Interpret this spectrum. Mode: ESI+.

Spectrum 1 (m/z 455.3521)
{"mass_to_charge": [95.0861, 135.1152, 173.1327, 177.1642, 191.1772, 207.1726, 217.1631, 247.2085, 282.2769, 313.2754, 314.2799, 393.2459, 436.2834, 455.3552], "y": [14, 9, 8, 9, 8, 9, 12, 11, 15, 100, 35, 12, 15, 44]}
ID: Composition C30H47O3+; not identified further. RT 368 s.
Assigned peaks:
- 455.3552 C30H47O3+ precursor
- 313.2754 C19H37O3+ (C11H10 lost)
- 207.1726 C14H23O+
- 177.1642 C13H21+
- 173.1327 C13H17+
- 95.0861 C7H11+

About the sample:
Source: Homo sapiens
MS platform: impact
Preparation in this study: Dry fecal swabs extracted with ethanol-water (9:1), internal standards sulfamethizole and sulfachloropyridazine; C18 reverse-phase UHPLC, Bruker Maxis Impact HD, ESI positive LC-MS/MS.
Time: day 18
Extract: ethanol-water (9:1)
Method: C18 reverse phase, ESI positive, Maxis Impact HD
Clinical group: healthy
Material: feces
Title: Malawi Legume Study
MassIVE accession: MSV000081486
